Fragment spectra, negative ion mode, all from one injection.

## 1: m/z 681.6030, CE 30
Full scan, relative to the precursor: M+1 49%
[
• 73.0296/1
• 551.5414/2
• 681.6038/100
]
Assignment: The ion is C42H81O6-. It comes off at 16.0 min.
Fragment ions: 73.0296: C3H5O2-; 551.5414: C36H71O3-; 681.6038: C42H81O6- (precursor)

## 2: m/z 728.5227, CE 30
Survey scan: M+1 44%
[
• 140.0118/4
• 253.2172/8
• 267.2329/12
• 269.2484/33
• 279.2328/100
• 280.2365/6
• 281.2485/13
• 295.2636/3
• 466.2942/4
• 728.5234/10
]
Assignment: Lipid: PE 35:2 (C40H76NO8P, [M-H]-). Only the total of carbons and double bonds is known. It comes off at 13.3 min.
Fragment ions: 140.0118: C2H7NO4P-; 253.2172: C16H29O2-; 267.2329: C17H31O2-; 269.2484: C17H33O2-; 279.2328: C18H31O2-; 281.2485: C18H33O2-; 466.2942: C22H45NO7P-; 728.5234: C40H75NO8P- (precursor)

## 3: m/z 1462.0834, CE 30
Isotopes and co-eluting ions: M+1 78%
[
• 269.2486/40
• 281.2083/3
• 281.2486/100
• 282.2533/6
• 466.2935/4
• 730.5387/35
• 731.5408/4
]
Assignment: The ion is C80H155N2O16P2-. This ion alone may not settle the call. It comes off at 14.6 min.
Fragment ions: 269.2486: C17H33O2-; 281.2486: C18H33O2-; 466.2935: C22H45NO7P-

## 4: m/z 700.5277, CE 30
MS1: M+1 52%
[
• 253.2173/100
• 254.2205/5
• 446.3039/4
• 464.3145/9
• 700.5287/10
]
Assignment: The ion is C39H75NO7P-. It comes off at 15.1 min.
Fragment ions: 253.2173: C16H29O2-; 446.3039: C23H45NO5P-; 464.3145: C23H47NO6P-; 700.5287: C39H75NO7P- (precursor)

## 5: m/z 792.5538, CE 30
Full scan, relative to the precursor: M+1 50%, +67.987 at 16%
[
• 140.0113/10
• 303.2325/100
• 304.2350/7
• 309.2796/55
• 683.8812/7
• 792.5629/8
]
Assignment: Head-group and chain ions give phosphatidylethanolamine: PE 20:1_20:4, C45H80NO8P, [M-H]-. It comes off at 13.6 min.
Fragment ions: 140.0113: C2H7NO4P-; 303.2325: C20H31O2-; 309.2796: C20H37O2-; 792.5629: C45H79NO8P- (precursor)

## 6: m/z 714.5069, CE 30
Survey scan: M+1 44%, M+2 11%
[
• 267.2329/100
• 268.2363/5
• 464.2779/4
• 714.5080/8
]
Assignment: Level 3: PE 17:1_17:1 | C39H74NO8P | [M-H]-. It comes off at 12.4 min.
Fragment ions: 267.2329: C17H31O2-; 714.5080: C39H73NO8P- (precursor)

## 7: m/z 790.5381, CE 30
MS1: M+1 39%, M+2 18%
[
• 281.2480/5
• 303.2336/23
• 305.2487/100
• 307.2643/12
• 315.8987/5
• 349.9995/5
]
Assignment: Ion C45H77NO8P-, likely [M-H]- of C45H78NO8P; structure open. It comes off at 11.6 min.
Fragment ions: 281.2480: C18H33O2-; 303.2336: C20H31O2-; 305.2487: C20H33O2-; 307.2643: C20H35O2-

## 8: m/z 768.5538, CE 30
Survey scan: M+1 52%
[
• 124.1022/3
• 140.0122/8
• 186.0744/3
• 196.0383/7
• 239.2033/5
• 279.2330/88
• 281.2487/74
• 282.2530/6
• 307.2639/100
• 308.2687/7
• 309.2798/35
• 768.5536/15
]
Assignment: PE 38:3, C43H80NO8P, [M-H]-; phosphatidylethanolamine by its class-specific fragments. It comes off at 14.4 min.
Fragment ions: 140.0122: C2H7NO4P-; 196.0383: C5H11NO5P-; 279.2330: C18H31O2-; 281.2487: C18H33O2-; 307.2639: C20H35O2-; 309.2798: C20H37O2-; 768.5536: C43H79NO8P- (precursor)

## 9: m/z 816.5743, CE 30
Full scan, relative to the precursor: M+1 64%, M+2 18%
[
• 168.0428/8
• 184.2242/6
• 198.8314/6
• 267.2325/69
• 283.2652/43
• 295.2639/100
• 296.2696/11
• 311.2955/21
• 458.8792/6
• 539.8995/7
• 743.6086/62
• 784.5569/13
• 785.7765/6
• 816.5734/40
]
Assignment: Tentative composition C44H83NO10P-. It comes off at 15.0 min.
Fragment ions: 168.0428: C4H11NO4P-; 267.2325: C17H31O2-; 295.2639: C19H35O2-; 311.2955: C20H39O2-; 816.5734: C44H83NO10P- (precursor)

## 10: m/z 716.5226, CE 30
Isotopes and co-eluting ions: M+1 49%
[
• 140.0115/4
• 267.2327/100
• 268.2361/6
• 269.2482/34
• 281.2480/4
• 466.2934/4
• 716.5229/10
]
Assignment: Level 3: PE 17:0_17:1 | C39H76NO8P | [M-H]-. It comes off at 14.3 min.
Fragment ions: 267.2327: C17H31O2-; 269.2482: C17H33O2-; 466.2934: C22H45NO7P-; 716.5229: C39H75NO8P- (precursor)

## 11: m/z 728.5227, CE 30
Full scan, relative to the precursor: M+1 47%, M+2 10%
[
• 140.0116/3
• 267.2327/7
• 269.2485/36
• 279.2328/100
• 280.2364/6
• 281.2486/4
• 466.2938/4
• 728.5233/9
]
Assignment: Fragments are those of a phosphatidylethanolamine. Mass fits PE 17:0_18:2, C40H76NO8P, as [M-H]-. It comes off at 12.9 min.
Fragment ions: 267.2327: C17H31O2-; 269.2485: C17H33O2-; 279.2328: C18H31O2-; 281.2486: C18H33O2-; 466.2938: C22H45NO7P-; 728.5233: C40H75NO8P- (precursor)

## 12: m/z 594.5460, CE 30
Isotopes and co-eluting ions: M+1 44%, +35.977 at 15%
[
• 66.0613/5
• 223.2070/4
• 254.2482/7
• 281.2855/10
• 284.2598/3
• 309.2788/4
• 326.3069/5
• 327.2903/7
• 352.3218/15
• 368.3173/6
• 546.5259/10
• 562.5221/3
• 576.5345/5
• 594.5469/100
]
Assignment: The ion is C37H72NO4-. It comes off at 15.8 min.
Fragment ions: 223.2070: C15H27O-; 254.2482: C16H32NO-; 281.2855: C19H37O-; 284.2598: C17H34NO2-; 309.2788: C20H37O2-; 326.3069: C20H40NO2-; 327.2903: C20H39O3-; 352.3218: C22H42NO2-; 368.3173: C22H42NO3-; 546.5259: C36H68NO2-; 576.5345: C37H70NO3-; 594.5469: C37H72NO4- (precursor)

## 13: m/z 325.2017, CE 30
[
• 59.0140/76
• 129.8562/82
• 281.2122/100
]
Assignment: The ion is C18H29O5-. It comes off at 14.0 min.
Fragment ions: 59.0140: C2H3O2-; 281.2122: C17H29O3-

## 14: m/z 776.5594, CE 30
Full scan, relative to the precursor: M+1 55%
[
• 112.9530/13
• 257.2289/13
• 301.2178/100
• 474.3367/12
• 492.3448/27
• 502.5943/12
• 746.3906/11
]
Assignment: Ion C45H79NO7P-, likely [M-H]- of C45H80NO7P; structure open. It comes off at 15.8 min.
Fragment ions: 301.2178: C20H29O2-; 492.3448: C25H51NO6P-

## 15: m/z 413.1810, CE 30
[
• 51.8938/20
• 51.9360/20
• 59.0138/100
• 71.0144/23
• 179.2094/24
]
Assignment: The ion is C20H29O9-. It comes off at 11.7 min.
Fragment ions: 59.0138: C2H3O2-; 71.0144: C3H3O2-

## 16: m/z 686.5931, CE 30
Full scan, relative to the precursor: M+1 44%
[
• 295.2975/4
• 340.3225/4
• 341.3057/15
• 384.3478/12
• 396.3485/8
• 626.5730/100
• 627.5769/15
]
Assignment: Ion C40H80NO7-, likely [M+CH3COO]- of C38H77NO5; structure open. It comes off at 15.9 min.
Fragment ions: 340.3225: C21H42NO2-; 341.3057: C21H41O3-; 384.3478: C23H46NO3-; 396.3485: C24H46NO3-; 626.5730: C38H76NO5-

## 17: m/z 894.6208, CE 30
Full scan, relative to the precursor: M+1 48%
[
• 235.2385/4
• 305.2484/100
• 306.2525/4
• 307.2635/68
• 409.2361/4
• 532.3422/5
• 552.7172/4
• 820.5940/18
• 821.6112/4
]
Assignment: Ion C50H89NO10P-, likely [M+CH3COO]- of C48H86NO8P; structure open. It comes off at 12.5 min.
Fragment ions: 305.2484: C20H33O2-; 307.2635: C20H35O2-; 532.3422: C27H51NO7P-

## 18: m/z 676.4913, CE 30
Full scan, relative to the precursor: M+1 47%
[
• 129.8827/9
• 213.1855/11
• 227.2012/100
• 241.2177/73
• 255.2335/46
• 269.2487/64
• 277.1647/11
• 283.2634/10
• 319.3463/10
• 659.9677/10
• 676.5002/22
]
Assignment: The ion is C36H71NO8P-. It comes off at 12.5 min.
Fragment ions: 213.1855: C13H25O2-; 227.2012: C14H27O2-; 241.2177: C15H29O2-; 255.2335: C16H31O2-; 269.2487: C17H33O2-; 283.2634: C18H35O2-

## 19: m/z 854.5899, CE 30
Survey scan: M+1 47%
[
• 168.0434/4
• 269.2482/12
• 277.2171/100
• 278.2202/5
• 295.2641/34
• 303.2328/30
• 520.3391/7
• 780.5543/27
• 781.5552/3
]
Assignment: Level 3: PC 37:4 | C45H82NO8P | [M+CH3COO]-. Sum composition; the individual chains are not resolved. It comes off at 11.8 min.
Fragment ions: 168.0434: C4H11NO4P-; 269.2482: C17H33O2-; 277.2171: C18H29O2-; 295.2641: C19H35O2-; 303.2328: C20H31O2-; 520.3391: C26H51NO7P-; 780.5543: C44H79NO8P-

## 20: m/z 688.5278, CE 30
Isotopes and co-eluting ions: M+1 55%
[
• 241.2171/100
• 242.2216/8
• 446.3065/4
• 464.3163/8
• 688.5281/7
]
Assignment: Ion C38H75NO7P-, likely [M-H]- of C38H76NO7P; structure open. It comes off at 15.6 min.
Fragment ions: 241.2171: C15H29O2-; 688.5281: C38H75NO7P- (precursor)

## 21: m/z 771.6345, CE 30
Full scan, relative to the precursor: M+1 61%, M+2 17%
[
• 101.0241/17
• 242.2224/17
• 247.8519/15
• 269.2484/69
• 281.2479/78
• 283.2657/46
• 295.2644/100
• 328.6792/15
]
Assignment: Not annotated. It comes off at 15.6 min.

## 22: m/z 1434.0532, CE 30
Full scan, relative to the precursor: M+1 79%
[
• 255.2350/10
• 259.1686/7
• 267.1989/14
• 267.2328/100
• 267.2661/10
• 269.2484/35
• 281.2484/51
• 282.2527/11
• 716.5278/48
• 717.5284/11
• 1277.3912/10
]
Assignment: [2M-H]- of PE 34:1, C39H76NO8P. This ion alone may not settle the call. It comes off at 13.9 min.
Fragment ions: 267.2328: C17H31O2-; 269.2484: C17H33O2-; 281.2484: C18H33O2-

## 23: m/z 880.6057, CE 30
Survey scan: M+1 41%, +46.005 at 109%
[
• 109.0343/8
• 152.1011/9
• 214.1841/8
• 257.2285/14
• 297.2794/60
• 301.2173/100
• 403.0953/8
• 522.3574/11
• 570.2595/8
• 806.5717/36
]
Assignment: Fragments are those of a phosphatidylcholine. Mass fits PC 19:0_20:5, C47H84NO8P, as [M+CH3COO]-. It comes off at 13.2 min.
Fragment ions: 297.2794: C19H37O2-; 301.2173: C20H29O2-; 403.0953: C20H20O7P-; 522.3574: C26H53NO7P-; 806.5717: C46H81NO8P-

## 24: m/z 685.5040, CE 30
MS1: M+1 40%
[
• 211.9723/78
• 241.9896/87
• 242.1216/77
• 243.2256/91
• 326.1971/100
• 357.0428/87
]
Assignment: Not annotated. It comes off at 13.6 min.

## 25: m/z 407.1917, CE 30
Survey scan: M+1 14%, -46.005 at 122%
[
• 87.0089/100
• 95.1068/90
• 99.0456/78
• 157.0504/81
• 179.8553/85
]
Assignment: The ion is C18H31O10-. It comes off at 16.7 min.
Fragment ions: 87.0089: C3H3O3-; 99.0456: C5H7O2-; 157.0504: C7H9O4-

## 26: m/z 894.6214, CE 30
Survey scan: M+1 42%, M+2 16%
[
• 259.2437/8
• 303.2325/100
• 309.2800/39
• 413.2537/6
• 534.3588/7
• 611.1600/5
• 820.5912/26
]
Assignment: Ion C50H89NO10P-, likely [M+CH3COO]- of C48H86NO8P; structure open. Class: Glycerophospholipids. It comes off at 13.5 min.
Fragment ions: 259.2437: C19H31-; 303.2325: C20H31O2-; 309.2800: C20H37O2-; 413.2537: C22H37O7-

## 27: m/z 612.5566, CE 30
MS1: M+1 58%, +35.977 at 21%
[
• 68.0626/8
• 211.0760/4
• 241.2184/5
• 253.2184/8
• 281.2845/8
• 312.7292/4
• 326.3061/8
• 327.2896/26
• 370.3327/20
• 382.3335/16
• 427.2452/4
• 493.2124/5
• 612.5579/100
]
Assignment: The ion is C37H74NO5-. Class: Sphingolipids. It comes off at 15.1 min.
Fragment ions: 281.2845: C19H37O-; 326.3061: C20H40NO2-; 327.2896: C20H39O3-; 370.3327: C22H44NO3-; 382.3335: C23H44NO3-; 612.5579: C37H74NO5- (precursor)

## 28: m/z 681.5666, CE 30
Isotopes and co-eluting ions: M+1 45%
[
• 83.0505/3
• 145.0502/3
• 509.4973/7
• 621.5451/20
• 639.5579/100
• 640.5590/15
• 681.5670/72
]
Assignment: The ion is C41H77O7-. It comes off at 15.2 min.
Fragment ions: 621.5451: C39H73O5-; 639.5579: C39H75O6-; 681.5670: C41H77O7- (precursor)

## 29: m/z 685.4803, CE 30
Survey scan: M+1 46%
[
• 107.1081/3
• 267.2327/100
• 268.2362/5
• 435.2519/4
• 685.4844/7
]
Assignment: The ion is C38H70O8P-. It comes off at 10.4 min.
Fragment ions: 267.2327: C17H31O2-; 435.2519: C21H40O7P-; 685.4844: C38H70O8P- (precursor)
Chance of each structure for C38H71O8P [M-H]-: CCCCCCC=CCCCCCCCC(=O)OCC(COP(=O)(O)OCC)OC(=O)CCCCCCCC=CCCCCCCC 0.15; CCCCCCCC=CCCCCCCCC(=O)OCC(COP(=O)(O)OC)OC(=O)CCCCCCCC=CCCCCCCC 0.11; not listed 0.74

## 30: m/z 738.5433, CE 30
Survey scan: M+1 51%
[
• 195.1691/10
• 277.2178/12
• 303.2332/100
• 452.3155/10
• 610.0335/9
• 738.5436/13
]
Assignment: Ion C42H77NO7P-, likely [M-H]- of C42H78NO7P; structure open. It comes off at 14.1 min.
Fragment ions: 277.2178: C18H29O2-; 303.2332: C20H31O2-; 452.3155: C22H47NO6P-; 738.5436: C42H77NO7P- (precursor)

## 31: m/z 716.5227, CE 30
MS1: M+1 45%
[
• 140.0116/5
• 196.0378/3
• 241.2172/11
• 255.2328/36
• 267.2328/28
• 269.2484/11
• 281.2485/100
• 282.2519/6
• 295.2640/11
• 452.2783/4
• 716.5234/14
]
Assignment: Head-group and chain ions give phosphatidylethanolamine: PE 16:0_18:1, C39H76NO8P, [M-H]-. It comes off at 13.9 min.
Fragment ions: 140.0116: C2H7NO4P-; 241.2172: C15H29O2-; 255.2328: C16H31O2-; 267.2328: C17H31O2-; 269.2484: C17H33O2-; 281.2485: C18H33O2-; 295.2640: C19H35O2-; 452.2783: C21H43NO7P-; 716.5234: C39H75NO8P- (precursor)

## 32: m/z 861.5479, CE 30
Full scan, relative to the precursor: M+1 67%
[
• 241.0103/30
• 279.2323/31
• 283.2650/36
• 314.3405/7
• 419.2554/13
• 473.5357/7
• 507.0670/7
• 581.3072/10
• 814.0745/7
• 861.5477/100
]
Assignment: Ion C45H82O13P-, likely [M-H]- of C45H83O13P; structure open. It comes off at 11.0 min.
Fragment ions: 279.2323: C18H31O2-; 283.2650: C18H35O2-; 419.2554: C21H40O6P-; 861.5477: C45H82O13P- (precursor)

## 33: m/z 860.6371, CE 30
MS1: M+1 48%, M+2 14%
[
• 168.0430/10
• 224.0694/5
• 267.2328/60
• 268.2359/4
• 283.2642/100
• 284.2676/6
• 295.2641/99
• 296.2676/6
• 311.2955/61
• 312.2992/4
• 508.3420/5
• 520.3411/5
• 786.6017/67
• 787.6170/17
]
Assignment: Lipid: PC 37:1 (C45H88NO8P, [M+CH3COO]-). It comes off at 16.5 min.
Fragment ions: 168.0430: C4H11NO4P-; 224.0694: C7H15NO5P-; 267.2328: C17H31O2-; 283.2642: C18H35O2-; 295.2641: C19H35O2-; 311.2955: C20H39O2-; 508.3420: C25H51NO7P-; 520.3411: C26H51NO7P-; 786.6017: C44H85NO8P-

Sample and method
Species: Caenorhabditis elegans
Mass spectrometer: Thermo Orbitrap ID-X Tribrid
Preparation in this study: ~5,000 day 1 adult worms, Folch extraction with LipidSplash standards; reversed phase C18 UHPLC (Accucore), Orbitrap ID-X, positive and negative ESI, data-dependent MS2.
Method: negative mode lipidomics, C18
Material: whole worms (day 1 adults)
Time: day 1 adult
Genotype: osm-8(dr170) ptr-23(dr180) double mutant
Medium: NGM plates with OP50, 51 mM NaCl
Study: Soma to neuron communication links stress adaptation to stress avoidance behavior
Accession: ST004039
